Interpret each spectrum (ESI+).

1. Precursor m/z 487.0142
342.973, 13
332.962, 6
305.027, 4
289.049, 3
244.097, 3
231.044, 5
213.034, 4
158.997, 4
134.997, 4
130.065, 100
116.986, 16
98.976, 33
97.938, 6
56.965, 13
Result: No confident match or formula. It comes off at 7.6 min.

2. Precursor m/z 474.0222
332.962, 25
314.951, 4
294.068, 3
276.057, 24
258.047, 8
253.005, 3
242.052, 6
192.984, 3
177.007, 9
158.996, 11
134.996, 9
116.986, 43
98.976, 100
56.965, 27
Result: No annotation. It comes off at 7.7 min.

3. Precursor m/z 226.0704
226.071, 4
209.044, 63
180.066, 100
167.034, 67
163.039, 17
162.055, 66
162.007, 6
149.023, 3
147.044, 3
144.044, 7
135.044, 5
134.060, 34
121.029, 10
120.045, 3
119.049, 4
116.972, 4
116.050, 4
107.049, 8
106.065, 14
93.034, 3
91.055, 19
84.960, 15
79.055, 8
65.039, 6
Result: Assigned ions: 209.044 C10H9O5+, 180.066 C9H10NO3+, 167.034 C8H7O4+, 162.055 C9H8NO2+, 134.060 C8H8NO+, 91.055 C7H7+. Likely formula C10H11NO5 ([M+H]+, ion C10H12NO5+). Class: Carboxylic acids and derivatives. Estimated probability 1.00. It comes off at 5.8 min.
Possible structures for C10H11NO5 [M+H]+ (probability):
0.50 3-carboxytyrosine, NC(Cc1ccc(O)c(C(=O)O)c1)C(=O)O
0.50 not listed

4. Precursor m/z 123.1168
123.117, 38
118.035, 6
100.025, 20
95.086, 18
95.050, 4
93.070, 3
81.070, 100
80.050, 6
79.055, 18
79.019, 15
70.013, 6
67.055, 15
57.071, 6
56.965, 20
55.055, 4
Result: Assigned ions: 95.086 C7H11+, 81.070 C6H9+, 79.055 C6H7+. Composition C9H15+; not identified further. Estimated probability 1.00. It comes off at 7.9 min.

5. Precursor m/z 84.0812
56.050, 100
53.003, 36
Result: Composition C5H10N+; not identified further. Estimated probability 0.91. It comes off at 6.5 min.
Possible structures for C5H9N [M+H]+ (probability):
0.16 Pentanenitrile, CCCCC#N
0.04 2-methyl-3-methylideneazetidine, C=C1CNC1C
0.80 not listed

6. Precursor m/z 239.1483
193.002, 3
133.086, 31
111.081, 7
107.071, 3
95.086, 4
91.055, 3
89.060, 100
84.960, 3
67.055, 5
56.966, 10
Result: Assigned ions: 133.086 C6H13O3+, 111.081 C7H11O+, 89.060 C4H9O2+, 67.055 C5H7+. Composition C10H23O6+; not identified further. Class: Organooxygen compounds. May be an in-source fragment. Estimated probability 1.00. It comes off at 5.5 min.

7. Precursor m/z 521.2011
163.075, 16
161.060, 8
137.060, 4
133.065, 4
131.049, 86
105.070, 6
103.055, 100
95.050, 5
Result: Main product ions: 163.075 C10H11O2+, 161.060 C10H9O2+, 131.049 C9H7O+, 105.070 C8H9+, 103.055 C8H7+, 95.050 C6H7O+. Composition C26H33O11+; not identified further. Estimated probability 1.00. It comes off at 7.3 min.

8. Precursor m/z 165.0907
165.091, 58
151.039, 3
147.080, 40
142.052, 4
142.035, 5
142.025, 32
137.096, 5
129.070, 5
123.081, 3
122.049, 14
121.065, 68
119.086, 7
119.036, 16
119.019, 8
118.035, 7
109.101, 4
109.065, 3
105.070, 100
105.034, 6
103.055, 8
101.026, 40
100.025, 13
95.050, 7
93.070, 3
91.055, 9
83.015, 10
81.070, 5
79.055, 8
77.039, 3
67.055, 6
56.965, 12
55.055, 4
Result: Fragment formulas: 147.080 C10H11O+, 121.065 C8H9O+, 105.070 C8H9+, 103.055 C8H7+, 91.055 C7H7+, 79.055 C6H7+. Composition C10H13O2+; not identified further. May be an in-source fragment. Estimated probability 1.00. It comes off at 7.9 min.

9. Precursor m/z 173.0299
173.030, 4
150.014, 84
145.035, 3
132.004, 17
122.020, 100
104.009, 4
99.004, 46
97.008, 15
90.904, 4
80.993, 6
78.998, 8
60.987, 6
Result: Unassigned. It comes off at 6.7 min.

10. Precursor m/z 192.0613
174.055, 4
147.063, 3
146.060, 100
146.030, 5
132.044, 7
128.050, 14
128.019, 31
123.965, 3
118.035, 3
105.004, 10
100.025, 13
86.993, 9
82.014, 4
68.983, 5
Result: Unassigned. It comes off at 7.4 min.

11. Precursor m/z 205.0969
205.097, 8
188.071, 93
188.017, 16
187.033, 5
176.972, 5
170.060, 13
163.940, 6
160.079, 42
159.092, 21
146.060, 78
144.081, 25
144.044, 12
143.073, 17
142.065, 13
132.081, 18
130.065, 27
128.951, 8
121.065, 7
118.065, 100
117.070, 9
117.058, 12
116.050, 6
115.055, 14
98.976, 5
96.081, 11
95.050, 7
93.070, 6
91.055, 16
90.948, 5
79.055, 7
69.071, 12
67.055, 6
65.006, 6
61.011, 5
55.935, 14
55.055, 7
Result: Fragments: 188.071 C11H10NO2+, 146.060 C9H8NO+, 118.065 C8H8N+. Likely formula C11H12N2O2 ([M+H]+, ion C11H13N2O2+). Estimated probability 0.99. It comes off at 6.9 min.
Possible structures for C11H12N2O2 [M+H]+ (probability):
0.13 Tryptophan, NC(Cc1c[nH]c2ccccc12)C(=O)O
0.87 not listed

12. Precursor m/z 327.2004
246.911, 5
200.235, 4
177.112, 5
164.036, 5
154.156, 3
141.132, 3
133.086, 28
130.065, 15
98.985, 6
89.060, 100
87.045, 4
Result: Peaks explained: 177.112 C8H17O4+, 133.086 C6H13O3+, 89.060 C4H9O2+. C14H30O8, seen as [M+H]+; assigned to heptaethylene glycol, OCCOCCOCCOCCOCCOCCOCCO. Class: Organooxygen compounds. Estimated probability 0.94. It comes off at 7.0 min.
Possible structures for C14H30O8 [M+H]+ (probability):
0.94 heptaethylene glycol, OCCOCCOCCOCCOCCOCCOCCO
0.06 not listed

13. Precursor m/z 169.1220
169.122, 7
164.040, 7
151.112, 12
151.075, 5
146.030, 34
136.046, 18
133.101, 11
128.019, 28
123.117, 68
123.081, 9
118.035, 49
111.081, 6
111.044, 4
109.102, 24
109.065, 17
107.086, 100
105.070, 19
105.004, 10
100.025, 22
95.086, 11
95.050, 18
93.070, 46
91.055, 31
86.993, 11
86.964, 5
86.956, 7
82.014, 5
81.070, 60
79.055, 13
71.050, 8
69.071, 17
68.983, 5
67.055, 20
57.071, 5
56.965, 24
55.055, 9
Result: Fragments: 123.117 C9H15+, 107.086 C8H11+, 93.070 C7H9+, 81.070 C6H9+. Likely formula C10H16O2 ([M+H]+, ion C10H17O2+). Estimated probability 0.98. It comes off at 7.9 min.

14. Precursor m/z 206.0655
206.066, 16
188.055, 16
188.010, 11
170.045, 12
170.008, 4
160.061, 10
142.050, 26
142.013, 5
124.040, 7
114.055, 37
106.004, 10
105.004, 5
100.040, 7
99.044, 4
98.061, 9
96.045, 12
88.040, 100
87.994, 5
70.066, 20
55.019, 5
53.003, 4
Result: Fragments: 142.050 C6H8NO3+, 114.055 C5H8NO2+, 88.040 C3H6NO2+. Composition C7H12NO6+; not identified further. Class: Carboxylic acids and derivatives. Estimated probability 1.00. It comes off at 5.1 min.

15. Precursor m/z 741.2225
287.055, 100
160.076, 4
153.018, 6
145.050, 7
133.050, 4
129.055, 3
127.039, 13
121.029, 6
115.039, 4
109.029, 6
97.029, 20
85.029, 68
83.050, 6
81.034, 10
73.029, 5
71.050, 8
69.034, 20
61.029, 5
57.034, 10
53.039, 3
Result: Fragments: 287.055 C15H11O6+, 97.029 C5H5O2+, 85.029 C4H5O2+. Tentative: Clitorin (C33H40O19, [M+H]+), CC1OC(OCC2OC(Oc3c(-c4ccc(O)cc4)oc4cc(O)cc(O)c4c3=O)C(OC3OC(C)C(O)C(O)C3O)C(O)C2O)C(O)C(O)C1O, or a close isomer. The isomer Grosvenorine (CC1OC(Oc2c(-c3ccc(O)cc3)oc3cc(OC4OC(C)C(O)C(O)C4OC4OC(CO)C(O)C(O)C4O)cc(O)c3c2=O)C(O)C(O)C1O) fits about as well. Compound class: Phenylpropanoids and polyketides > Flavonoids. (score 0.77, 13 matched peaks). It comes off at 8.0 min.

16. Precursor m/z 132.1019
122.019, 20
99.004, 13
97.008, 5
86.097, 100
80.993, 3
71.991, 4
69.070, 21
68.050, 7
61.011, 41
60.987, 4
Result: Fragments: 86.097 C5H12N+, 69.070 C5H9+, 68.050 C4H6N+. Likely formula C6H13NO2 ([M+H]+, ion C6H14NO2+). Class: Carboxylic acids and derivatives. Estimated probability 0.92. It comes off at 5.0 min.
Possible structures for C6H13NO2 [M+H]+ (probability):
0.29 Isoleucine, CCC(C)C(N)C(=O)O
0.07 Leucine, CC(C)CC(N)C(=O)O
0.03 Norleucine, CCCCC(N)C(=O)O
0.61 not listed

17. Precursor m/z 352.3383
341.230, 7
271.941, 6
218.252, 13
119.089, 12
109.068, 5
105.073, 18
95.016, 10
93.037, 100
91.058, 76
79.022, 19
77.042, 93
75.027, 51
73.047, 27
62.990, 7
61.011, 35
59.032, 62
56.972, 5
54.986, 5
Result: Not annotated. It comes off at 4.9 min.

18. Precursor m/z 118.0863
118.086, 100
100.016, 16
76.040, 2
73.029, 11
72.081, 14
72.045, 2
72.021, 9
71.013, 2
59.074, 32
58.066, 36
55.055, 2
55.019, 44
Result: Fragments: 58.066 C3H8N+, 55.019 C3H3O+. Composition C5H12NO2+; not identified further. Class: Carboxylic acids and derivatives. Estimated probability 0.99. It comes off at 5.0 min.

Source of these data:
Sample origin: Arabidopsis thaliana
MS platform: Q Exactive
Sample metadata: genotype: sulfotransferase 2a mutant; material: leaves; treatment: wounding; time: 1 h after wounding; extract: methanol-water (1:1); method: C18 reverse phase, positive ESI, Q Exactive; setting: ambient light
Data set: Athaliana WT mutant 0-6h positive mode
